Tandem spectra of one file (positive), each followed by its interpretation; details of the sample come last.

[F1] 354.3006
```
55.0546: 4 = C4H7+
57.0702: 3
60.0447: 25 = C2H6NO+
62.0603: 88 = C2H8NO+
67.0544: 5 = C5H7+
69.0700: 10 = C5H9+
81.0700: 10 = C6H9+
83.0856: 11 = C6H11+
95.0856: 11 = C7H11+
97.1013: 9 = C7H13+
107.0856: 3
109.1012: 8 = C8H13+
111.1170: 3
121.1012: 4 = C9H13+
123.1169: 4 = C9H15+
133.1013: 4 = C10H13+
135.1169: 4 = C10H15+
142.1591: 8 = C9H20N+
147.1169: 3
186.1489: 3
245.2266: 7 = C18H29+ (loss of C3H11NO3)
263.2371: 9 = C18H31O+ (loss of C3H9NO2)
280.2636: 7 = C18H34NO+ (loss of C3H6O2)
312.2898: 21 = C19H38NO2+ (loss of C2H2O)
322.2741: 4 = C20H36NO2+ (loss of CH4O)
336.3260: 3
337.3096: 7
354.3012: 100 = C21H40NO3+ precursor
```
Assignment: Composition C21H40NO3+; not identified further. Eluted at 504 s.

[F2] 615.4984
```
55.0546: 17 = C4H7+
67.0544: 52 = C5H7+
69.0700: 36 = C5H9+
81.0700: 100 = C6H9+
83.0856: 31 = C6H11+
93.0699: 39 = C7H9+
95.0856: 97 = C7H11+
97.1013: 24 = C7H13+
105.0699: 19 = C8H9+
107.0856: 39 = C8H11+
109.1013: 67 = C8H13+
119.0856: 29 = C9H11+
121.1013: 45 = C9H13+
123.1169: 35 = C9H15+
133.1013: 27 = C10H13+
135.1169: 38 = C10H15+
137.1326: 19 = C10H17+
145.1012: 19 = C11H13+
147.1169: 27 = C11H15+
149.1326: 34 = C11H17+
159.1170: 17 = C12H15+
161.1326: 22 = C12H17+
163.1482: 21 = C12H19+
173.1325: 19 = C13H17+
175.1483: 19 = C13H19+
261.2216: 22 = C18H29O+
335.2581: 22 = C21H35O3+
337.2737: 25 = C21H37O3+
```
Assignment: Ion C39H67O5+, likely [M+H]+ of C39H66O5; structure open. Eluted at 507 s.

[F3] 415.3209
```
58.0654: 4
69.0700: 13
81.0700: 4 = C6H9+
95.0856: 4 = C7H11+
97.0648: 5
107.0856: 8 = C8H11+
109.1012: 8 = C8H13+
119.0856: 7 = C9H11+
121.1012: 13 = C9H13+
125.0961: 4
133.1012: 7 = C10H13+
145.1012: 6 = C11H13+
147.1169: 11 = C11H15+
157.1012: 18 = C12H13+
159.1168: 10 = C12H15+
171.1168: 5 = C13H15+
175.1118: 7 = C12H15O+
197.1327: 5 = C15H17+
200.0919: 6
214.1074: 4
253.1952: 57 = C19H25+ (loss of C8H18O3)
254.1985: 8
271.2058: 100 = C19H27O+ (loss of C8H16O2)
272.2092: 13
370.1155: 4
393.1317: 6
398.2688: 8
415.3205: 41 = C27H43O3+ precursor
```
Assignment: C27H42O3, [M+H]+: diosgenin or an isomer (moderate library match). CC1CCC2(OC1)OC1CC3C4CC=C5CC(O)CCC5(C)C4CCC3(C)C1C2C. Eluted at 492 s.

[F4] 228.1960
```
55.0546: 15 = C4H7+ (loss of C9H19NO2)
67.0544: 26 = C5H7+ (loss of C8H19NO2)
69.0700: 20 = C5H9+ (loss of C8H17NO2)
81.0700: 42 = C6H9+ (loss of C7H17NO2)
83.0856: 47 = C6H11+ (loss of C7H15NO2)
93.0700: 13 = C7H9+ (loss of C6H17NO2)
95.0856: 100 = C7H11+ (loss of C6H15NO2)
97.0649: 10 = C6H9O+ (loss of C7H17NO)
97.1012: 32 = C7H13+ (loss of C6H13NO2)
107.0856: 8 = C8H11+ (loss of C5H15NO2)
109.1013: 69 = C8H13+ (loss of C5H13NO2)
111.0805: 13 = C7H11O+ (loss of C6H15NO)
116.9517: 12
119.0856: 16 = C9H11+ (loss of C4H15NO2)
119.9753: 12
123.1168: 9 = C9H15+ (loss of C4H11NO2)
126.0914: 8 = C7H12NO+ (loss of C6H14O)
133.1013: 21 = C10H13+ (loss of C3H13NO2)
137.0962: 9
147.1168: 12 = C11H15+ (loss of C2H11NO2)
149.1325: 8 = C11H17+ (loss of C2H9NO2)
151.1482: 13 = C11H19+ (loss of C2H7NO2)
163.9650: 25
175.1482: 74 = C13H19+ (loss of 2 H2O + NH3)
186.9811: 14
193.1588: 36 = C13H21O+ (loss of H2O + NH3)
211.1695: 12 = C13H23O2+ (loss of NH3)
228.1961: 18 = C13H26NO2+ precursor
```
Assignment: Composition C13H26NO2+; not identified further. Eluted at 503 s.

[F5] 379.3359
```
57.0702: 21 = C4H9+
67.0544: 5 = C5H7+
69.0700: 100 = C5H9+
81.0699: 11 = C6H9+
83.0855: 31 = C6H11+
93.0699: 4 = C7H9+
95.0856: 11 = C7H11+
107.0855: 8 = C8H11+
109.1012: 6 = C8H13+
121.1012: 5 = C9H13+
123.1168: 6 = C9H15+
125.1325: 16 = C9H17+
131.0856: 5 = C10H11+
133.1012: 6 = C10H13+
135.1168: 4 = C10H15+
145.1012: 17 = C11H13+
147.1169: 7 = C11H15+
149.1325: 5 = C11H17+
157.1013: 5 = C12H13+
159.1169: 17 = C12H15+
161.1324: 4 = C12H17+
173.1324: 5 = C13H17+
199.1481: 6 = C15H19+ (loss of C13H24)
213.1636: 4 = C16H21+ (loss of C12H22)
253.1950: 11 = C19H25+ (loss of C9H18)
295.2416: 4 = C22H31+ (loss of C6H12)
309.2579: 6 = C23H33+ (loss of C5H10)
379.3361: 25 = C28H43+ precursor
```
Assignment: Composition C28H43+; not identified further. Eluted at 497 s.
Possible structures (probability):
Ergosterol, CC(C)C(C)C=CC(C)C1CCC2C3=CC=C4CC(O)CCC4(C)C3CCC21C as [M+H-H2O]+: 0.26
CC(C)C(C)C=CC(C)C1CCC2C3C(O)C=C4CC(O)CCC4(C)C3CCC12C as [M+H-2H2O]+: 0.08
CC1=C(C=CC2=CCCC3(C)C2CCC3C(C)C=CC(C)C(C)C)CC(O)CC1 as [M+H-H2O]+: 0.04
ergosta-7,22-diene-3beta,6beta-diol, CC(C)C(C)C=CC(C)C1CCC2C3=CC(O)C4CC(O)CCC4(C)C3CCC21C as [M+H-2H2O]+: 0.03
something else: 0.59

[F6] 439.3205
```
57.0702: 23 = C4H9+
67.0544: 15 = C5H7+
69.0700: 69 = C5H9+
81.0699: 100 = C6H9+
83.0855: 26 = C6H11+
93.0699: 23 = C7H9+
95.0856: 61 = C7H11+
107.0856: 31 = C8H11+
109.1013: 55 = C8H13+
119.0856: 18 = C9H11+
121.1012: 32 = C9H13+
123.1168: 30 = C9H15+
133.1012: 19 = C10H13+
135.1169: 21 = C10H15+
137.1326: 16 = C10H17+
139.0754: 19 = C8H11O2+
147.1170: 19 = C11H15+
149.1326: 20 = C11H17+
159.1169: 14 = C12H15+
161.1327: 14 = C12H17+
163.0754: 23 = C10H11O2+
165.0911: 60 = C10H13O2+
181.0860: 19 = C10H13O3+
189.0913: 21 = C12H13O2+
205.1225: 15 = C13H17O2+
243.1379: 16 = C16H19O2+ (loss of C13H24O)
421.3082: 15
439.3168: 36 = C29H43O3+ precursor
```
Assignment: Best ion formula, uncertain: C29H43O3+. Eluted at 499 s.

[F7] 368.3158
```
55.0546: 5 = C4H7+
57.0702: 6 = C4H9+
60.0447: 29 = C2H6NO+
67.0544: 4 = C5H7+
69.0700: 14 = C5H9+
71.0856: 5 = C5H11+
81.0699: 10 = C6H9+
83.0856: 15 = C6H11+
84.0808: 7 = C5H10N+
95.0856: 10 = C7H11+
97.1012: 13 = C7H13+
102.0914: 30 = C5H12NO+
109.1013: 7 = C8H13+
111.1168: 6 = C8H15+
121.1013: 4 = C9H13+
123.1169: 4 = C9H15+
133.1012: 4 = C10H13+
135.1169: 4 = C10H15+
142.1591: 6 = C9H20N+
200.1649: 4 = C11H22NO2+ (loss of C11H20O)
291.2683: 6 = C20H35O+ (loss of C2H7NO2)
307.2829: 6
308.2945: 10 = C20H38NO+ (loss of C2H4O2)
311.2944: 29 = C20H39O2+ (loss of C2H3NO)
312.2979: 4
326.3053: 20 = C20H40NO2+ (loss of C2H2O)
350.3057: 4 = C22H40NO2+ (loss of H2O)
368.3151: 100 = C22H42NO3+ precursor
```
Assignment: Composition C22H42NO3+; not identified further. Eluted at 489 s.

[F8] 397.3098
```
69.0700: 47 = C5H9+
81.0699: 20 = C6H9+
95.0856: 14 = C7H11+
99.0805: 12 = C6H11O+
105.0700: 12 = C8H9+
107.0856: 10 = C8H11+
109.1012: 17 = C8H13+
121.1012: 12 = C9H13+
133.1013: 16 = C10H13+
135.1169: 17 = C10H15+
143.0856: 11 = C11H11+
145.1012: 14 = C11H13+
147.1169: 30 = C11H15+
149.1325: 14 = C11H17+
157.1013: 12 = C12H13+
159.1169: 19 = C12H15+
161.1325: 28 = C12H17+
171.1169: 10 = C13H15+
175.1481: 10 = C13H19+
181.1223: 14 = C11H17O2+
213.1638: 11 = C16H21+ (loss of C11H20O2)
215.1795: 37 = C16H23+ (loss of C11H18O2)
253.1952: 100 = C19H25+ (loss of C8H16O2)
254.1987: 12
271.2058: 13 = C19H27O+ (loss of C8H14O)
283.2421: 21 = C21H31+ (loss of C6H10O2)
379.2992: 24 = C27H39O+ (loss of H2O)
397.3097: 81 = C27H41O2+ precursor
```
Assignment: Composition C27H41O2+; not identified further. Eluted at 504 s.

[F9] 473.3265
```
57.0702: 10 = C4H9+
69.0700: 60 = C5H9+
81.0700: 18 = C6H9+
83.0856: 55 = C6H11+
95.0856: 12 = C7H11+
97.1013: 12 = C7H13+
107.0856: 14 = C8H11+
109.1013: 11 = C8H13+
121.1012: 13 = C9H13+
127.0754: 10 = C7H11O2+
133.1014: 7 = C10H13+
135.1170: 8 = C10H15+
139.1484: 8 = C10H19+
147.1170: 9 = C11H15+
149.1326: 9 = C11H17+
157.1013: 7 = C12H13+
161.1325: 11 = C12H17+
163.1483: 21 = C12H19+
195.0996: 9
233.2265: 7 = C17H29+
243.2109: 33 = C18H27+
244.2143: 12
253.1953: 19 = C19H25+
259.1696: 9 = C17H23O2+
313.2164: 8 = C21H29O2+ (loss of C8H16O3)
329.2477: 100 = C22H33O2+ (loss of C7H12O3)
330.2510: 14
347.2580: 8 = C22H35O3+ (loss of C7H10O2)
```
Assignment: Composition C29H45O5+; not identified further. Eluted at 488 s.

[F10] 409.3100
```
55.0546: 3 = C4H7+
57.0702: 9 = C4H9+
69.0700: 48 = C5H9+
81.0700: 8 = C6H9+
83.0856: 16 = C6H11+
95.0856: 6 = C7H11+
97.0648: 3 = C6H9O+
107.0856: 4 = C8H11+
109.1014: 4 = C8H13+
121.1014: 3 = C9H13+
123.1169: 5 = C9H15+
125.1326: 4 = C9H17+
173.0963: 9 = C12H13O+
189.0911: 3 = C12H13O2+
191.1069: 6 = C12H15O2+
201.1276: 7 = C14H17O+
227.1433: 5 = C16H19O+ (loss of C12H22O)
228.1505: 3
229.1586: 4 = C16H21O+ (loss of C12H20O)
266.1662: 3
267.1745: 25 = C19H23O+ (loss of C9H18O)
268.1781: 3
283.1694: 4 = C19H23O2+ (loss of C9H18)
284.1772: 25 = C19H24O2+•
285.1841: 13 = C19H25O2+ (loss of C9H16)
365.2842: 3 = C26H37O+ (loss of C2H4O)
391.2997: 7 = C28H39O+ (loss of H2O)
409.3102: 100 = C28H41O2+ precursor
```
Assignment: Best ion formula, uncertain: C28H41O2+. Eluted at 500 s.

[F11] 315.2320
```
55.0546: 4 = C4H7+
57.0702: 9 = C4H9+
69.0700: 39 = C5H9+
71.0856: 3 = C5H11+
81.0699: 6 = C6H9+
83.0855: 12 = C6H11+
93.0699: 10 = C7H9+
95.0855: 8 = C7H11+
105.0699: 3 = C8H9+
107.0856: 11 = C8H11+
109.1012: 3 = C8H13+
119.0855: 3 = C9H11+ (loss of C12H20O2)
121.1012: 8 = C9H13+ (loss of C12H18O2)
131.0856: 3 = C10H11+ (loss of C11H20O2)
133.1012: 3 = C10H13+ (loss of C11H18O2)
135.1169: 4 = C10H15+ (loss of C11H16O2)
143.0857: 3 = C11H11+ (loss of C10H20O2)
145.1012: 5 = C11H13+ (loss of C10H18O2)
147.1169: 5 = C11H15+ (loss of C10H16O2)
149.1325: 18 = C11H17+ (loss of C10H14O2)
157.1012: 3 = C12H13+ (loss of C9H18O2)
163.1481: 3 = C12H19+ (loss of C9H12O2)
173.0962: 3 = C12H13O+ (loss of C9H18O)
185.1326: 3 = C14H17+ (loss of C7H14O2)
191.1067: 5 = C12H15O2+ (loss of C9H16)
199.1483: 4 = C15H19+ (loss of C6H12O2)
274.1781: 3
315.2317: 100 = C21H31O2+ precursor
```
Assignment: Composition C21H31O2+; not identified further. Eluted at 505 s.

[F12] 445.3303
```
57.0702: 11 = C4H9+
69.0700: 57 = C5H9+
81.0700: 8 = C6H9+
83.0856: 17 = C6H11+
85.0649: 7 = C5H9O+
95.0856: 8 = C7H11+
107.0856: 5 = C8H11+
109.1012: 5 = C8H13+
113.0598: 6 = C6H9O2+
121.0649: 6 = C8H9O+
125.1326: 11 = C9H17+
133.1012: 5 = C10H13+
135.0806: 6 = C9H11O+
147.1170: 5 = C11H15+
161.1326: 13 = C12H17+
187.1484: 6 = C14H19+
189.0910: 8 = C12H13O2+
253.1953: 14 = C19H25+ (loss of C9H20O4)
283.1696: 5
285.1863: 11
285.2210: 100 = C20H29O+ (loss of C8H16O3)
286.2245: 14
369.2791: 5 = C25H37O2+ (loss of C3H8O2)
409.3106: 20 = C28H41O2+ (loss of 2 H2O)
410.3140: 7
427.3209: 26 = C28H43O3+ (loss of H2O)
428.3250: 5
445.3313: 35 = C28H45O4+ precursor
```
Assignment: Ion C28H45O4+, likely [M+H]+ of C28H44O4; structure open. Eluted at 488 s.

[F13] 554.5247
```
72.0808: 2
99.0805: 3
156.1383: 96 = C9H18NO+
157.1418: 4
170.1539: 16 = C10H20NO+
184.1697: 3
382.3677: 5 = C24H48NO2+ (loss of C9H20N2O)
536.5156: 2
537.5003: 4
554.5249: 100 = C33H68N3O3+ precursor
```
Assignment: Best formula C33H67N3O3 as [M+H]+; not identified further. Eluted at 505 s.

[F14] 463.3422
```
67.0544: 3
69.0700: 3
81.0700: 4 = C6H9+
85.0648: 8 = C5H9O+
95.0856: 6 = C7H11+
107.0855: 4
109.1013: 4
113.0598: 7 = C6H9O2+
121.1013: 5 = C9H13+
135.1167: 3
143.1067: 3
147.1169: 6 = C11H15+
161.1325: 38 = C12H17+
162.1359: 3
193.1226: 3
253.1953: 25 = C19H25+
254.1985: 3
271.2059: 39 = C19H27O+ (loss of C9H20O4)
272.2095: 4
285.2214: 26 = C20H29O+ (loss of C8H18O4)
286.2251: 3
303.2319: 100 = C20H31O2+ (loss of C8H16O3)
304.2353: 13
387.2897: 9 = C25H39O3+ (loss of C3H8O2)
427.3206: 5 = C28H43O3+ (loss of 2 H2O)
445.3312: 33 = C28H45O4+ (loss of H2O)
446.3343: 6
463.3413: 25 = C28H47O5+ precursor
```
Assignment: Composition C28H47O5+; not identified further. Eluted at 490 s.

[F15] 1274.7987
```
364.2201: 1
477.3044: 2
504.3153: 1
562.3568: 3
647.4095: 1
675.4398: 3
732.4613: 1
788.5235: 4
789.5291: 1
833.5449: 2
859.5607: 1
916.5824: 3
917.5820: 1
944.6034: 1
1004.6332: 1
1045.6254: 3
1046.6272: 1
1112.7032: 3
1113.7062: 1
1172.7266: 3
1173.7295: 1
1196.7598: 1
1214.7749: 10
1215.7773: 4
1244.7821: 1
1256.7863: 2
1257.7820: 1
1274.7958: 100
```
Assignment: No confident match or formula. Eluted at 487 s.

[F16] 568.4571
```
57.0702: 2
62.0603: 4 = C2H8NO+
67.0544: 3
70.0652: 11 = C4H8N+
81.0699: 15 = C6H9+
84.0808: 7 = C5H10N+
95.0855: 3
102.0914: 31 = C5H12NO+
123.1169: 40 = C9H15+
221.1150: 7
272.1622: 22
273.1653: 2
288.1570: 2
290.1728: 45
291.1760: 4
311.2944: 48 = C20H39O2+
312.2978: 5
319.2242: 4
328.3209: 3
368.3521: 100 = C23H46NO2+
369.3554: 13
394.3677: 5 = C25H48NO2+ (loss of C8H14O4)
568.4597: 39 = C33H62NO6+ precursor
```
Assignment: Ion C33H62NO6+, likely [M+H]+ of C33H61NO6; structure open. Likely class: Fatty Acyls. Eluted at 496 s.
Possible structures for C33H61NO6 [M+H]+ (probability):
CCCCCCCCCCCCCCCCCC(=O)OCCN1C(C)(C)CC(OC(=O)CCC(=O)O)CC1(C)C (in silico): 0.22
something else: 0.78

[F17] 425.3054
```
57.0702: 17 = C4H9+
69.0700: 100 = C5H9+
81.0699: 17 = C6H9+
83.0855: 29 = C6H11+
93.0699: 10 = C7H9+
95.0856: 12 = C7H11+
107.0855: 14 = C8H11+
109.0648: 16 = C7H9O+
109.1012: 9 = C8H13+
119.0856: 7 = C9H11+
121.1011: 9 = C9H13+
123.1168: 7 = C9H15+
125.1325: 10 = C9H17+
131.0857: 8 = C10H11+
133.1012: 9 = C10H13+
135.1168: 7 = C10H15+
137.0598: 21 = C8H9O2+
146.0092: 9
147.1168: 11 = C11H15+
149.0596: 9 = C9H9O2+
149.1325: 12 = C11H17+
159.0805: 10 = C11H11O+
189.0911: 30 = C12H13O2+
191.1067: 9 = C12H15O2+
283.1693: 15 = C19H23O2+ (loss of C9H18O)
407.2943: 34 = C28H39O2+ (loss of H2O)
408.2976: 7
425.3047: 78 = C28H41O3+ precursor
```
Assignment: Composition C28H41O3+; not identified further. Eluted at 496 s.

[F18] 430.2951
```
69.0700: 9 = C5H9+
105.0700: 4 = C8H9+
119.0856: 4 = C9H11+
145.1014: 4 = C11H13+
161.1326: 13 = C12H17+
163.1483: 6 = C12H19+
170.1176: 30 = C9H16NO2+ (*c1c(O)c(C(C)CC)n(C)c1O)
182.1177: 27 = C10H16NO2+
196.0968: 7 = C10H14NO3+ (*C(=O)c1c(O)c(C(C)CC)n(C)c1O)
196.1335: 6 = C11H18NO2+
213.1638: 6 = C16H21+
214.1075: 100 = C10H16NO4+
215.1110: 7
217.1951: 4 = C16H25+
225.1641: 6 = C17H21+
243.1742: 4 = C17H23O+ (loss of C9H17NO3)
261.1850: 4 = C17H25O2+ (*C(=O)C1C2C(C)CC(C)CC2C=CC1C1(C)OC1C)
271.2060: 10
316.2271: 7 = C20H30NO2+ (loss of C6H10O2)
340.2271: 11 = C22H30NO2+ (loss of C4H10O2)
355.2136: 4
358.2378: 13 = C22H32NO3+ (*C1C=CC2CC(C)CC(C)C2C1C(=O)c1c(O)c(C(C)CC)n(C)c1O)
384.2897: 5 = C25H38NO2+ (loss of CH2O2)
388.2850: 6 = C24H38NO3+ (loss of C2H2O)
394.2741: 18 = C26H36NO2+ (loss of 2 H2O)
412.2846: 82 = C26H38NO3+ (loss of H2O)
413.2881: 14
430.2949: 14 = C26H40NO4+ precursor
```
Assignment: Level 2: C26H39NO4 | [M+H]+ | CCC(C)c1c(O)c(C(=O)C2C3C(C)CC(C)CC3C=CC2C2(C)OC2C)c(O)n1C. Eluted at 486 s.

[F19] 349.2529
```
81.0699: 5 = C6H9+
95.0855: 6 = C7H11+
97.0648: 6 = C6H9O+
107.0855: 13 = C8H11+
109.1012: 7 = C8H13+
135.1169: 4 = C10H15+
159.1168: 4 = C12H15+ (loss of C13H18O)
173.0961: 5 = C12H13O+ (loss of C13H20)
181.1012: 4 = C14H13+ (loss of C11H20O)
183.1169: 9 = C14H15+ (loss of C11H18O)
195.1169: 6 = C15H15+ (loss of C10H18O)
197.1325: 6 = C15H17+ (loss of C10H16O)
209.1325: 6 = C16H17+ (loss of C9H16O)
213.1277: 4 = C15H17O+ (loss of C10H16)
223.1481: 8 = C17H19+ (loss of C8H14O)
225.1278: 4 = C16H17O+ (loss of C9H16)
227.1430: 4 = C16H19O+ (loss of C9H14)
239.1437: 3 = C17H19O+ (loss of C8H14)
239.1794: 15 = C18H23+ (loss of C7H10O)
241.1586: 8 = C17H21O+ (loss of C8H12)
249.1637: 7 = C19H21+ (loss of C6H12O)
267.1743: 43 = C19H23O+ (loss of C6H10)
268.1778: 5
291.2107: 15 = C22H27+ (loss of C3H6O)
294.1976: 29 = C21H26O+•
295.2014: 4
331.2418: 4 = C25H31+ (loss of H2O)
349.2523: 100 = C25H33O+ precursor
```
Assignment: Best ion formula, uncertain: C25H33O+. Eluted at 503 s.

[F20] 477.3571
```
67.0544: 2
81.0699: 3
85.0648: 7 = C5H9O+
95.0855: 4
109.1012: 3
113.0597: 6 = C6H9O2+
135.1168: 2
143.0856: 2
145.1012: 4
147.1168: 7 = C11H15+
157.1012: 4 = C12H13+
159.1167: 3
161.1324: 5 = C12H17+
173.1325: 4
227.1794: 3
253.1951: 60 = C19H25+
254.1985: 7
285.2212: 100 = C20H29O+ (loss of C9H20O4)
286.2247: 13
306.2791: 7
315.2674: 3
317.2472: 58 = C21H33O2+ (loss of C8H16O3)
318.2507: 7
401.3046: 7 = C26H41O3+ (loss of C3H8O2)
427.3206: 6 = C28H43O3+ (loss of CH6O2)
459.3468: 27 = C29H47O4+ (loss of H2O)
460.3504: 5
477.3573: 16 = C29H49O5+ precursor
```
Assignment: Composition C29H49O5+; not identified further. Eluted at 506 s.

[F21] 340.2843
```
55.0546: 6 = C4H7+
57.0702: 7 = C4H9+
60.0447: 27 = C2H6NO+
67.0544: 5 = C5H7+
69.0700: 15 = C5H9+
71.0856: 4 = C5H11+
81.0699: 10 = C6H9+
83.0855: 15 = C6H11+
93.0700: 3 = C7H9+
95.0856: 12 = C7H11+
97.1012: 13 = C7H13+
107.0855: 3 = C8H11+
109.1013: 8 = C8H13+
111.1168: 5 = C8H15+
121.1012: 5 = C9H13+
123.1168: 4 = C9H15+
133.1012: 4 = C10H13+
135.1168: 4 = C10H15+
142.1591: 8 = C9H20N+ (loss of C11H18O3)
147.1169: 3 = C11H15+ (loss of C9H23NO3)
149.1325: 3 = C11H17+ (loss of C9H21NO3)
172.1331: 3 = C9H18NO2+ (loss of C11H20O)
245.2267: 4 = C18H29+ (loss of C2H9NO3)
263.2370: 6 = C18H31O+ (loss of C2H7NO2)
280.2635: 9 = C18H34NO+ (loss of C2H4O2)
298.2741: 19 = C18H36NO2+ (loss of C2H2O)
322.2741: 5 = C20H36NO2+ (loss of H2O)
340.2846: 100 = C20H38NO3+ precursor
```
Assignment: Ion C20H38NO3+, likely [M+H]+ of C20H37NO3; structure open. Eluted at 505 s.

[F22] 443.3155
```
55.0546: 8 = C4H7+
57.0702: 20 = C4H9+
69.0700: 100 = C5H9+
70.0733: 7
81.0700: 32 = C6H9+
83.0856: 35 = C6H11+
93.0700: 11 = C7H9+
95.0856: 19 = C7H11+
97.1013: 7 = C7H13+
107.0856: 15 = C8H11+
109.0648: 7 = C7H9O+
109.1012: 12 = C8H13+
119.0856: 8 = C9H11+
121.1011: 12 = C9H13+
123.1168: 8 = C9H15+
125.1326: 11
133.1012: 8 = C10H13+
135.0806: 7 = C9H11O+
135.1169: 10 = C10H15+
147.1169: 8 = C11H15+
149.1326: 18 = C11H17+
205.0862: 7 = C12H13O3+
315.2318: 11
316.2353: 22
353.2838: 7
397.3102: 10
425.3039: 16 = C28H41O3+ (loss of H2O)
443.3154: 69 = C28H43O4+ precursor
```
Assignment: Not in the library, but it fragments like Ergosterol peroxide (CC(C)C(C)C=CC(C)C1CCC2C1(C)CCC1C23C=CC2(CC(O)CCC12C)OO3) offset by +13.9793 = +O -H2. (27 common, 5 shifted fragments) Ion C28H43O4+, neutral C28H42O4. The scaffold is a hypothesis. Eluted at 504 s.

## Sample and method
Source given for the study: Alternaria
Mass spectrometer: Q Exactive
Study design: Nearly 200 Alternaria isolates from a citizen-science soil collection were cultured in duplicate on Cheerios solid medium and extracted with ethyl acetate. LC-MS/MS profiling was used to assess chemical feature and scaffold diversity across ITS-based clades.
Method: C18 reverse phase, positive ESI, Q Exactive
Extract: ethyl acetate
Material: fungal culture extract
Time: 3 weeks
Data set: Chemical and Genetic Fungal Diversity
